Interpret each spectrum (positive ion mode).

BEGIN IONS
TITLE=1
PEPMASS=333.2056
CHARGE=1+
69.071 7 C5H9+
91.055 7 C7H7+
121.065 33 C8H9O+
149.060 100 C9H9O2+
151.075 14 C9H11O2+
163.075 8 C10H11O2+
175.075 14 C11H11O2+
177.055 83 C10H9O3+
189.091 19 C12H13O2+
191.070 11 C11H11O3+
203.070 8 C12H11O3+
203.107 9 C13H15O2+
209.081 48 C11H13O4+
231.101 5 C14H15O3+
235.096 7 C13H15O4+
249.112 11 C14H17O4+
273.185 48 C18H25O2+
301.179 13 C19H25O3+
END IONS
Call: Ion formula C20H29O4+; adduct and structure open. Energy setting: 27.5.

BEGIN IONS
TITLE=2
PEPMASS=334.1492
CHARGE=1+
57.034 2
61.029 4
69.034 6 C4H5O+
71.012 3
81.034 4
85.029 26 C4H5O2+
91.055 11 C7H7+
97.029 9 C5H5O2+
119.049 9 C8H7O+
127.039 5 C6H7O3+
137.060 100 C8H9O2+
145.049 5 C6H9O4+
155.070 6 C8H11O3+
179.070 2
180.087 4
END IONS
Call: Likely formula C14H20O8 ([M+NH4]+, ion C14H24NO8+). Energy setting: 27.5.
Chance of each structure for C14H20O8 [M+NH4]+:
- 2-Hydroxy-4-(2-hydroxyethyl)phenyl-beta-D-glucopyranoside, OCCc1ccc(OC2OC(CO)C(O)C(O)C2O)c(O)c1 0.20
- Cimidahurinine, OCCc1ccc(O)c(OC2OC(CO)C(O)C(O)C2O)c1 0.09
- not listed 0.71

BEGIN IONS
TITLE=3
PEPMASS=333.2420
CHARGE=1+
55.055 21 C4H7+
57.034 22 C3H5O+
67.055 100 C5H7+
69.071 12 C5H9+
79.055 57 C6H7+
81.070 69 C6H9+
91.055 37 C7H7+
93.070 54 C7H9+
95.086 52 C7H11+
105.070 21 C8H9+
107.086 27 C8H11+
109.101 19 C8H13+
119.086 15 C9H11+
121.101 17 C9H13+
129.055 22 C6H9O3+
133.101 13 C10H13+
135.117 10 C10H15+
333.242 60 C21H33O3+ (precursor)
END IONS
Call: Ion formula C21H33O3+; adduct and structure open. Energy setting: 27.5.

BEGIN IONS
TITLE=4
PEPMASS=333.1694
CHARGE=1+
91.055 19 C7H7+
95.086 21 C7H11+
98.985 26
121.065 41 C8H9O+
137.060 28 C8H9O2+
149.060 87 C9H9O2+
151.075 21 C9H11O2+
167.070 52 C9H11O3+
177.055 38 C10H9O3+
189.091 31 C12H13O2+
191.106 100 C12H15O2+
203.107 45 C13H15O2+
231.101 20 C14H15O3+
249.112 26 C14H17O4+
287.164 23 C18H23O3+
288.099 19
315.158 52
333.169 33 C19H25O5+ (precursor)
END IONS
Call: Ion formula C19H25O5+; adduct and structure open. Energy setting: 27.5.

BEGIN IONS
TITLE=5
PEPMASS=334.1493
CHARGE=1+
57.034 3
61.029 6 C2H5O2+
69.034 6 C4H5O+
70.901 3
81.034 4
85.029 32 C4H5O2+
91.039 2
91.055 14 C7H7+
97.029 9 C5H5O2+
109.029 3
119.049 10 C8H7O+
127.039 5 C6H7O3+
137.060 100 C8H9O2+
145.049 6 C6H9O4+
155.070 8 C8H11O3+
180.087 3
END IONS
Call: Likely formula C14H20O8 ([M+NH4]+, ion C14H24NO8+). Likely class: Organooxygen compounds. Energy setting: 27.5.
Chance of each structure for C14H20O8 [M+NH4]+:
- 2-Hydroxy-4-(2-hydroxyethyl)phenyl-beta-D-glucopyranoside, OCCc1ccc(OC2OC(CO)C(O)C(O)C2O)c(O)c1 0.20
- Cimidahurinine, OCCc1ccc(O)c(OC2OC(CO)C(O)C(O)C2O)c1 0.09
- not listed 0.71

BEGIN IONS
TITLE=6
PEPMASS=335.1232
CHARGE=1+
67.055 7 C5H7+
69.071 100 C5H9+
81.070 9 C6H9+
97.065 19 C6H9O+
122.060 6 C7H8NO+
140.071 7 C7H10NO2+
150.055 72 C8H8NO2+
166.050 31 C8H8NO3+
176.034 8 C9H6NO3+
200.107 6 C13H14NO+
202.122 7 C13H16NO+
218.117 29 C13H16NO2+
228.102 15 C14H14NO2+
246.112 24 C14H16NO3+
287.102 9 C15H15N2O4+
289.118 8 C15H17N2O4+
317.113 24 C16H17N2O5+
335.124 19 C16H19N2O6+ (precursor)
END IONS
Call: Ion formula C16H19N2O6+; adduct and structure open. Energy setting: 27.5.

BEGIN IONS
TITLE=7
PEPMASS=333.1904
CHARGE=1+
57.071 16 C4H9+
67.055 16 C5H7+
69.034 41 C4H5O+
69.071 17 C5H9+
71.050 17 C4H7O+
85.029 88 C4H5O2+
95.086 55 C7H11+
97.029 31 C5H5O2+
99.081 27 C6H11O+
109.101 18 C8H13+
113.096 61 C7H13O+
127.039 18 C6H7O3+
127.112 49 C8H15O+
135.117 23 C10H15+
137.060 17 C8H9O2+
145.049 20 C6H9O4+
153.127 100 C10H17O+
171.138 48 C10H19O2+
END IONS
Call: Ion formula C16H29O7+; adduct and structure open. Energy setting: 27.5.

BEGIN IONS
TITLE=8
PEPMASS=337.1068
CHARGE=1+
129.070 16 C10H9+
131.049 28 C9H7O+
135.044 100 C8H7O2+
161.060 14
173.060 13 C11H9O2+
185.060 34 C12H9O2+
203.085 34 C16H11+
209.060 19 C14H9O2+
215.070 13 C13H11O3+
231.080 28 C17H11O+
237.054 13 C15H9O3+
261.091 33 C18H13O2+
266.057 21 C16H10O4+•
267.065 39 C16H11O4+
279.066 14 C17H11O4+
289.086 49 C19H13O3+
319.096 27 C20H15O4+
337.107 30 C20H17O5+ (precursor)
END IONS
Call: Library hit: Sesamin; C20H18O6; [M+H-H2O]+; c1cc2c(cc1C1OCC3C(c4ccc5c(c4)OCO5)OCC13)OCO2. Energy setting: 27.5.

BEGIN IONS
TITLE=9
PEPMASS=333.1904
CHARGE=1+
69.034 29 C4H5O+
71.050 31 C4H7O+
81.070 44 C6H9+
85.029 100 C4H5O2+
91.055 45 C7H7+
93.071 62 C7H9+
98.985 37
105.070 48 C8H9+
107.086 64 C8H11+
119.086 32 C9H11+
121.065 35 C8H9O+
135.117 38 C10H15+
137.060 58 C8H9O2+
147.080 41 C10H11O+
153.127 52 C10H17O+
165.128 31 C11H17O+
167.070 47 C9H11O3+
301.107 39
END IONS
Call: Likely formula C16H28O7 ([M+H]+, ion C16H29O7+). Energy setting: 27.5.
Chance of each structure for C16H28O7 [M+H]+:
- CC(C)=CCC(O)C(C)=CCOC1OC(CO)C(O)C(O)C1O 0.05
- CC(C)C1(OC2OC(CO)C(O)C(O)C2O)CC=C(CO)CC1 0.05
- not listed 0.90

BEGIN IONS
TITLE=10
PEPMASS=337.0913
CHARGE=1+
103.055 30 C8H7+
131.049 100 C9H7O+
161.060 28 C10H9O2+
163.039 22 C9H7O3+
169.064 21 C12H9O+
187.039 53 C11H7O3+
189.054 29 C11H9O3+
191.070 83 C11H11O3+
204.042 45 C11H8O4+•
215.070 26 C13H11O3+
219.065 78 C12H11O4+
245.044 34 C13H9O5+
260.068 36 C14H12O5+•
262.047 26 C13H10O6+•
263.054 22 C13H11O6+
275.091 77 C15H15O5+
277.070 85 C14H13O6+
319.081 23 C16H15O7+
END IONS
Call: Ion formula C16H17O8+; adduct and structure open. Energy setting: 27.5.

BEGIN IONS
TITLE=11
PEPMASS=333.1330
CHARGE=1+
79.055 4 C6H7+
81.071 2
91.055 6 C7H7+
94.042 2
109.065 14 C7H9O+
119.049 7 C8H7O+
122.036 3
135.044 8 C8H7O2+
137.060 50 C8H9O2+
139.075 3
147.044 37 C9H7O2+
155.070 6 C8H11O3+
167.070 100 C9H11O3+
179.070 11 C10H11O3+
181.086 3
288.099 3
301.107 3
333.132 4 C18H21O6+ (precursor)
END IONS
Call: Ion formula C18H21O6+; adduct and structure open. Energy setting: 27.5.

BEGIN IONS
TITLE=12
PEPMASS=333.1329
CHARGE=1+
69.034 7 C4H5O+
71.050 6 C4H7O+
85.029 6 C4H5O2+
85.065 8 C5H9O+
97.029 5 C5H5O2+
98.985 20
99.081 14 C6H11O+
101.060 5 C5H9O2+
122.036 8
123.044 15 C7H7O2+
137.060 92 C8H9O2+
147.044 6 C9H7O2+
163.039 8 C9H7O3+
167.070 100 C9H11O3+
181.068 5
227.071 6 C14H11O3+
288.099 36 C16H16O5+•
303.123 5 C17H19O5+
END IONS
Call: Best formula C18H20O6 as [M+H]+; not identified further. Energy setting: 27.5.

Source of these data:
Study organism: Cinnamomum camphora
MS platform: Q Exactive
Project: Reference metabolome of Cinnamomum camphora, several tissues, redundant spectra removed
